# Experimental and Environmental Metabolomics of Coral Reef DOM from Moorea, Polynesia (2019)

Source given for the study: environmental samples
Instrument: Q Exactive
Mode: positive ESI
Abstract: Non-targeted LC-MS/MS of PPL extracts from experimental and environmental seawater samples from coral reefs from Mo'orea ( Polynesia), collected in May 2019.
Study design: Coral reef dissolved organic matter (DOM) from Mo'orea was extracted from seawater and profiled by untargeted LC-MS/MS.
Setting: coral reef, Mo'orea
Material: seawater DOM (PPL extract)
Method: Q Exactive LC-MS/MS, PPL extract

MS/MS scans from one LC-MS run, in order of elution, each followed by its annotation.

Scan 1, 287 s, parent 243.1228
{79.0543, 30} | {81.0336, 31} | {81.0700, 171} <C6H9+> | {83.0492, 29} | {85.0648, 29} | {93.0699, 106} <C7H9+> | {95.0491, 63} <C6H7O+> | {95.0855, 288} <C7H11+> | {97.0648, 67} <C6H9O+> | {99.0440, 735} <C5H7O2+> | {101.0597, 58} <C5H9O2+> | {105.0699, 52} <C8H9+> | {107.0854, 29} | {109.0648, 50} <C7H9O+> | {109.1012, 49} <C8H13+> | {111.0803, 21} | {113.0597, 25} | {119.0855, 524} <C9H11+> | {121.1012, 28} | {123.0804, 679} | {125.0597, 125} <C7H9O2+> | {127.0753, 164} <C7H11O2+> | {137.0961, 177} <C9H13O+> | {141.0909, 105} <C8H13O2+> | {147.0804, 311} <C10H11O+ (C2H8O4 lost)> | {147.1166, 21} | {149.0962, 34} | {155.1066, 222} <C9H15O2+ (C3H4O3 lost)> | {161.0961, 25} | {165.0910, 546} <C10H13O2+ (C2H6O3 lost)> | {167.1068, 35} | {179.1066, 40} <C11H15O2+ (CH2O2 + H2O lost)> | {183.1015, 999} <C10H15O3+ (C2H4O2 lost)> | {207.1015, 77} <C12H15O3+ (2 H2O lost)> | {207.1378, 38} | {225.1484, 20}
Identity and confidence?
Likely formula C12H18O5 ([M+H]+, ion C12H19O5+). (p = 0.88)

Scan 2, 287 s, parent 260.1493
{81.0700, 44} <C6H9+> | {93.0699, 32} | {95.0855, 83} <C7H11+> | {99.0440, 216} <C5H7O2+> | {119.0855, 211} <C9H11+> | {123.0804, 347} | {125.0597, 46} <C7H9O2+> | {127.0753, 53} <C7H11O2+> | {137.0961, 67} <C9H13O+> | {141.0910, 37} | {147.0804, 126} <C10H11O+> | {155.1067, 95} <C9H15O2+> | {165.0910, 350} <C10H13O2+ (C2H9NO3 lost)> | {183.1016, 999} <C10H15O3+ (C2H7NO2 lost)> | {207.1017, 20} | {243.1228, 90} <C12H19O5+ (NH3 lost)>
What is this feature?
Ion formula C12H22NO5+; adduct and structure open. (p = 1.00)

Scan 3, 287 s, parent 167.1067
{79.0544, 108} <C6H7+ (C4H8O2 lost)> | {81.0700, 106} <C6H9+ (C4H6O2 lost)> | {84.9598, 26} | {85.0649, 43} <C5H9O+ (C5H6O lost)> | {91.0542, 42} <C7H7+ (C3H8O2 lost)> | {93.0699, 153} <C7H9+ (C3H6O2 lost)> | {95.0492, 28} | {95.0855, 37} | {97.0648, 43} <C6H9O+ (C4H6O lost)> | {97.1012, 26} | {105.0699, 97} <C8H9+ (C2H6O2 lost)> | {107.0855, 999} <C8H11+ (C2H4O2 lost)> | {109.0648, 610} <C7H9O+ (C3H6O lost)> | {121.1012, 343} <C9H13+ (CH2O2 lost)> | {123.0804, 40} | {125.0598, 55} <C7H9O2+ (C3H6 lost)> | {125.0960, 110} <C8H13O+ (C2H2O lost)> | {127.0754, 27} | {131.0856, 95} <C10H11+ (2 H2O lost)> | {139.1118, 34} | {149.0962, 750} <C10H13O+ (H2O lost)> | {167.1067, 803} <C10H15O2+ precursor>
What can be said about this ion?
Ion formula C10H15O2+; adduct and structure open. May be an in-source fragment. (p = 1.00)

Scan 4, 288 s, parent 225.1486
{81.0700, 114} <C6H9+> | {85.0649, 55} <C5H9O+> | {93.0699, 80} <C7H9+> | {95.0855, 50} <C7H11+> | {97.0648, 641} <C6H9O+> | {99.0440, 600} <C5H7O2+> | {105.0698, 87} <C8H9+> | {107.0855, 114} <C8H11+> | {109.0648, 124} <C7H9O+> | {111.0804, 44} <C7H11O+> | {119.0855, 125} <C9H11+> | {121.1011, 60} <C9H13+> | {123.0804, 183} | {125.0961, 63} <C8H13O+> | {127.0753, 85} <C7H11O2+ (C6H10O lost)> | {131.0855, 65} <C10H11+ (C3H10O3 lost)> | {133.1011, 119} <C10H13+ (C3H8O3 lost)> | {135.1167, 84} <C10H15+ (C3H6O3 lost)> | {141.0910, 63} <C8H13O2+ (C5H8O lost)> | {143.0856, 52} <C11H11+ (C2H10O3 lost)> | {145.1012, 60} <C11H13+ (C2H8O3 lost)> | {147.0804, 57} <C10H11O+ (C3H10O2 lost)> | {147.1168, 145} <C11H15+ (C2H6O3 lost)> | {149.0961, 130} <C10H13O+ (C3H8O2 lost)> | {151.1117, 184} <C10H15O+ (C3H6O2 lost)> | {159.1169, 261} <C12H15+ (CH6O3 lost)> | {161.0961, 42} <C11H13O+ (C2H8O2 lost)> | {161.1325, 109} <C12H17+ (CH2O2 + H2O lost)> | {165.0910, 66} <C10H13O2+ (C3H8O lost)> | {167.1067, 114} <C10H15O2+ (C3H6O lost)> | {171.1168, 289} <C13H15+ (3 H2O lost)> | {177.1273, 999} <C12H17O+ (CH4O2 lost)> | {189.1273, 408} <C13H17O+ (2 H2O lost)> | {207.1020, 57} | {207.1379, 766} <C13H19O2+ (H2O lost)> | {225.1485, 246} <C13H21O3+ precursor>
What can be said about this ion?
Ion formula C13H21O3+; adduct and structure open. (p = 1.00)

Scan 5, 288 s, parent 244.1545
{81.0700, 90} <C6H9+> | {83.0493, 145} <C5H7O+> | {93.0700, 84} <C7H9+> | {95.0491, 82} <C6H7O+> | {95.0856, 163} <C7H11+> | {97.0649, 166} <C6H9O+> | {99.0441, 717} <C5H7O2+> | {100.0474, 85} | {101.0598, 115} <C5H9O2+> | {105.0700, 99} <C8H9+> | {107.0856, 283} <C8H11+> | {109.0649, 205} <C7H9O+> | {109.1012, 926} <C8H13+> | {120.0889, 110} | {121.1012, 155} <C9H13+> | {123.0804, 250} | {124.0839, 114} | {125.0598, 125} <C7H9O2+> | {125.0962, 497} <C8H13O+> | {127.0754, 655} <C7H11O2+> | {131.0856, 91} <C10H11+> | {135.0805, 174} <C9H11O+> | {139.1119, 97} <C9H15O+> | {145.1013, 81} <C11H13+ (CH9NO4 lost)> | {147.0805, 97} <C10H11O+ (C2H11NO3 lost)> | {149.0962, 488} <C10H13O+ (C2H9NO3 lost)> | {151.0755, 616} <C9H11O2+ (C3H11NO2 lost)> | {163.1118, 125} <C11H15O+ (CH7NO3 lost)> | {166.0946, 132} | {167.1068, 999} <C10H15O2+ (C2H7NO2 lost)> | {169.0860, 354} <C9H13O3+ (C3H9NO lost)> | {181.1223, 173} <C11H17O2+ (CH5NO2 lost)> | {184.1051, 234} | {191.1067, 415} <C12H15O2+ (2 H2O + NH3 lost)> | {209.1173, 967} <C12H17O3+ (H2O + NH3 lost)> | {227.1279, 955} <C12H19O4+ (NH3 lost)>
What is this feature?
Ion formula C12H22NO4+; adduct and structure open. (p = 1.00)

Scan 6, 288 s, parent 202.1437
{93.0699, 24} | {95.0855, 22} | {105.0699, 31} | {107.0855, 305} <C8H11+ (C2H9NO3 lost)> | {109.0648, 89} <C7H9O+ (C3H11NO2 lost)> | {121.1012, 144} <C9H13+ (CH7NO3 lost)> | {131.0855, 31} | {139.1117, 58} <C9H15O+ (CH5NO2 lost)> | {149.0961, 347} <C10H13O+ (2 H2O + NH3 lost)> | {167.1067, 999} <C10H15O2+ (H2O + NH3 lost)> | {185.1172, 117} <C10H17O3+ (NH3 lost)>
What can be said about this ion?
Likely formula C10H16O3 ([M+NH4]+, ion C10H20NO3+). Likely class: Lactones. (p = 0.99).
Candidates for C10H16O3 [M+NH4]+, with the chance of each: CC(=O)CCCCC1CCC(=O)O1 (in silico), p=17% | CC(=O)CCC1CC(=O)OC1(C)C, p=3% | 6,6-dimethyl-5-(2-oxopropyl)oxan-2-one, CC(=O)CC1CCC(=O)OC1(C)C, p=3% | not listed, p=77%

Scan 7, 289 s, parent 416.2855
{79.0544, 32} | {81.0701, 366} <C6H9+> | {83.0857, 68} <C6H11+> | {87.0442, 273} <C4H7O2+> | {89.0598, 937} <C4H9O2+> | {99.0441, 38} | {99.0805, 575} <C6H11O+> | {101.0597, 30} | {107.0704, 64} <C4H11O3+> | {131.0703, 37} | {133.0860, 999} <C6H13O3+> | {143.1068, 753} <C8H15O2+> | {151.0966, 124} <C6H15O4+> | {177.1124, 54} <C8H17O4+> | {187.1329, 266} <C10H19O3+> | {195.1225, 30} | {205.1438, 32} | {231.1591, 112} | {249.1699, 136} | {271.1333, 29} | {293.1960, 120} | {299.1281, 26} | {311.2061, 27} | {317.1388, 53} | {321.1334, 25} | {335.1126, 32} | {335.1493, 63} | {337.2220, 75} <C16H33O7+ (C2H9NO2 lost)> | {345.1337, 33} | {353.1617, 31} | {363.1441, 75} | {363.1815, 27} | {381.1165, 40} | {381.1548, 85} | {399.1672, 25} | {399.2590, 443} <C18H39O9+ (NH3 lost)>
Best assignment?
Likely formula C18H38O9 ([M+NH4]+, ion C18H42NO9+). (p = 1.00)

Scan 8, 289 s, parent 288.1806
{93.0699, 118} <C7H9+> | {95.0492, 160} <C6H7O+> | {97.0648, 174} <C6H9O+> | {99.0441, 519} <C5H7O2+> | {101.0598, 93} <C5H9O2+> | {107.0855, 114} <C8H11+> | {109.0649, 394} <C7H9O+> | {109.1012, 89} <C8H13+> | {111.0805, 217} <C7H11O+> | {113.0597, 131} <C6H9O2+> | {121.1012, 94} <C9H13+> | {123.0805, 115} | {127.0754, 100} <C7H11O2+> | {135.0805, 107} <C9H11O+> | {137.0962, 95} <C9H13O+> | {139.1118, 129} <C9H15O+> | {147.1169, 99} <C11H15+> | {153.0911, 879} <C9H13O2+> | {159.0805, 151} <C11H11O+> | {163.1118, 115} <C11H15O+> | {167.1067, 112} <C10H15O2+> | {171.1018, 97} <C9H15O3+> | {175.1119, 209} <C12H15O+> | {177.0911, 199} <C11H13O2+> | {189.1274, 211} <C13H17O+ (CH9NO4 lost)> | {193.1224, 180} <C12H17O2+ (C2H9NO3 lost)> | {195.1016, 113} <C11H15O3+ (C3H11NO2 lost)> | {199.1118, 111} <C14H15O+ (H11NO4 lost)> | {207.1380, 286} <C13H19O2+ (CH7NO3 lost)> | {217.1225, 646} <C14H17O2+ (H9NO3 lost)> | {223.1330, 108} <C13H19O3+ (CH7NO2 lost)> | {225.1486, 187} <C13H21O3+ (CH5NO2 lost)> | {235.1330, 999} <C14H19O3+ (2 H2O + NH3 lost)> | {235.1681, 168} | {253.1436, 918} <C14H21O4+ (H2O + NH3 lost)> | {271.1541, 392} <C14H23O5+ (NH3 lost)>
What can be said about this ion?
Ion formula C14H26NO5+; adduct and structure open. (p = 1.00)
